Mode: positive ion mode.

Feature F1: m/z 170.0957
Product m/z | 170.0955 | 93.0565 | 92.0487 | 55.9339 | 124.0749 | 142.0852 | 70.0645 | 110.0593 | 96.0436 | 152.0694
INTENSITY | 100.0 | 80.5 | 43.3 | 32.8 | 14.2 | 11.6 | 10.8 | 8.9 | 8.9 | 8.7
annotation | C12H12N+ precursor | C6H7N+• | C6H6N+ | - | - | - | C4H8N+ | - | - | -
Annotation?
Ion formula C12H12N+; adduct and structure open. Likely class: Benzene and substituted derivatives. (p = 1.00). It comes off at 160 s.

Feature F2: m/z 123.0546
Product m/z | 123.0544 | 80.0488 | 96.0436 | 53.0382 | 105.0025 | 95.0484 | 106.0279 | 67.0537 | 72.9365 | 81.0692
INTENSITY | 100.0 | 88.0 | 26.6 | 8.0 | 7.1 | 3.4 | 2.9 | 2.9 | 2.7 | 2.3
annotation | C6H7N2O+ precursor | C5H6N+ | C5H6NO+ | C4H5+ | - | - | C6H4NO+ | - | - | -
What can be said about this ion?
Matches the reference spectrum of Nicotinamide. Formula C6H6N2O, ion [M+H]+, structure NC(=O)c1cccnc1. Belongs to Pyridines and derivatives. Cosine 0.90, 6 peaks. It comes off at 160 s.

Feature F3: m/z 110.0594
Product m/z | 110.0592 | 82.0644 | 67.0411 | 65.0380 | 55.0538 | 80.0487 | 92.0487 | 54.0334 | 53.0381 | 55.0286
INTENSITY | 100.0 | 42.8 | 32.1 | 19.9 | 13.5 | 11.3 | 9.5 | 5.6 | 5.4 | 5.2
annotation | C6H8NO+ precursor | C5H8N+ | - | C5H5+ | C4H7+ | C5H6N+ | C6H6N+ | C3H4N+ | C4H5+ | -
Which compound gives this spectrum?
Ion formula C6H8NO+; adduct and structure open. (p = 1.00). It comes off at 162 s.

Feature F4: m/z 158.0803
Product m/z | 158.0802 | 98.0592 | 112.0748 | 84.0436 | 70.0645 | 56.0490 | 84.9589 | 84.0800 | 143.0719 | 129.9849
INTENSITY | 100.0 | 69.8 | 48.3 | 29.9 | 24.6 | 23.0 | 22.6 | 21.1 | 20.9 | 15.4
annotation | C7H12NO3+ precursor | C5H8NO+ | C6H10NO+ | C4H6NO+ | C4H8N+ | C3H6N+ | - | C5H10N+ | - | -
Annotation?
Ion C7H12NO3+, likely [M+H]+ of C7H11NO3; structure open. (p = 0.70). It comes off at 162 s.
Ranked candidates for C7H13NO4 [M+H-H2O]+: Calistegin B2, OC1C2CCC(O)(N2)C(O)C1O, p=0.14; other, p=0.86

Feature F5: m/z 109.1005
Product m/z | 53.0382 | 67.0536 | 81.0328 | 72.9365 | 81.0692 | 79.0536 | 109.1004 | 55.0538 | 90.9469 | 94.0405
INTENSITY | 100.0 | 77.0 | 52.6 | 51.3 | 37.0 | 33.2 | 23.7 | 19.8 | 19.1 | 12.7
annotation | C4H5+ | C5H7+ | - | - | C6H9+ | C6H7+ | C8H13+ precursor | C4H7+ | - | -
Best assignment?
Ion formula C8H13+; adduct and structure open. (p = 1.00). It comes off at 162 s.

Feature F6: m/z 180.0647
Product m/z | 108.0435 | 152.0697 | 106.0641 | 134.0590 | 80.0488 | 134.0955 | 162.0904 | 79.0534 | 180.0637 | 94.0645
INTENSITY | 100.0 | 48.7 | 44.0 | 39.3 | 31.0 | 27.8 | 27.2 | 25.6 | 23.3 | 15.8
annotation | C6H6NO+ | C8H10NO2+ | C7H8N+ | C8H8NO+ | C5H6N+ | - | - | C6H7+ | C9H10NO3+ precursor | C6H8N+
What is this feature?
Ion formula C9H10NO3+; adduct and structure open. (p = 1.00). It comes off at 163 s.
Ranked candidates: alapyridaine, CC(C(=O)[O-])[n+]1cc(O)ccc1CO as [M+H-H2O]+, p=0.04; 2-[2-formyl-5-(hydroxymethyl)pyrrol-1-yl]propanoic acid, CC(C(=O)O)n1c(C=O)ccc1CO as [M+H-H2O]+ (in silico), p=0.04; CC1C(=O)OCc2ccc(C=O)n21 as [M+H]+, p=0.03; other, p=0.89

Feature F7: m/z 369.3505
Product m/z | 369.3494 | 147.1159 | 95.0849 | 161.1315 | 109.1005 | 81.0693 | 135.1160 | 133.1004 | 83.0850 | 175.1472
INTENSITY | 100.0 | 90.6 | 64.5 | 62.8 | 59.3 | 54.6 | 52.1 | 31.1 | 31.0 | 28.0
annotation | C27H45+ precursor | C11H15+ | C7H11+ | C12H17+ | C8H13+ | C6H9+ | C10H15+ | C10H13+ | C6H11+ | C13H19+
Best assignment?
Ion formula C27H45+; adduct and structure open. Likely class: Steroids and steroid derivatives. (p = 1.00). It comes off at 163 s.

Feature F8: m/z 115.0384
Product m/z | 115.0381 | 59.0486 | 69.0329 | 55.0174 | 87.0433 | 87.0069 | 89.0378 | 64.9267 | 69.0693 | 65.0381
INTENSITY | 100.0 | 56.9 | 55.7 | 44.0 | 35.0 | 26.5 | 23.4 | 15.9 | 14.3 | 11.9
annotation | C5H7O3+ precursor | C3H7O+ | C4H5O+ | C3H3O+ | C4H7O2+ | C3H3O3+ | - | - | - | -
Annotation?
Ion formula C5H7O3+; adduct and structure open. Possibly formed in the source. (p = 0.98). It comes off at 165 s.

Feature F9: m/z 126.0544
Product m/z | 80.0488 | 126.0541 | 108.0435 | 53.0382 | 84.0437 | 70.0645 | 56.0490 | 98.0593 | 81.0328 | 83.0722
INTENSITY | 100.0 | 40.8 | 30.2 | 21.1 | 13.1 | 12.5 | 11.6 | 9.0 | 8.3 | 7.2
annotation | C5H6N+ | C6H8NO2+ precursor | C6H6NO+ | C4H5+ | C4H6NO+ | C4H8N+ | C3H6N+ | C5H8NO+ | C5H5O+ | -
Identity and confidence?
Ion formula C6H8NO2+; adduct and structure open. (p = 1.00). It comes off at 165 s.

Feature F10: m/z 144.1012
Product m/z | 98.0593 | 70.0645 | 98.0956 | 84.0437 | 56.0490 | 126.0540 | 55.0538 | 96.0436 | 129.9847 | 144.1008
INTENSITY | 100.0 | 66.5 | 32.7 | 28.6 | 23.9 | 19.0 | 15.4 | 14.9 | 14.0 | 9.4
annotation | C5H8NO+ | C4H8N+ | C6H12N+ | C4H6NO+ | C3H6N+ | - | C4H7+ | C5H6NO+ | - | C7H14NO2+ precursor
Which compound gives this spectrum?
Ion formula C7H14NO2+; adduct and structure open. (p = 0.99). It comes off at 165 s.

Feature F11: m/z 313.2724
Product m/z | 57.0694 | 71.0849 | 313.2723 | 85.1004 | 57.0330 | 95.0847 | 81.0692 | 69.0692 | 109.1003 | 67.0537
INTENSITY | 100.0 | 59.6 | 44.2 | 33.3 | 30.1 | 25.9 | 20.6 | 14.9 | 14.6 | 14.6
annotation | C4H9+ | C5H11+ | C19H37O3+ precursor | C6H13+ | C3H5O+ | C7H11+ | C6H9+ | C5H9+ | C8H13+ | C5H7+
What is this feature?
Lipid MG 16:0 (C19H38O4, [M+H-H2O]+); chains and positions are not fixed. (p = 0.92). It comes off at 165 s.

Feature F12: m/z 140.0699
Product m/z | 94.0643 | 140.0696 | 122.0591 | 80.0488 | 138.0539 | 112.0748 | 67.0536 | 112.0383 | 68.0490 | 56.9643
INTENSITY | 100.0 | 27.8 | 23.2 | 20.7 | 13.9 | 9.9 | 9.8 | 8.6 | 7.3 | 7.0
annotation | C6H8N+ | C7H10NO2+ precursor | C7H8NO+ | C5H6N+ | - | C6H10NO+ | C5H7+ | C5H6NO2+ | C4H6N+ | -
Annotation?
Ion formula C7H10NO2+; adduct and structure open. (p = 1.00). It comes off at 166 s.

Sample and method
Instrument: Orbitrap Fusion Lumos
Sample: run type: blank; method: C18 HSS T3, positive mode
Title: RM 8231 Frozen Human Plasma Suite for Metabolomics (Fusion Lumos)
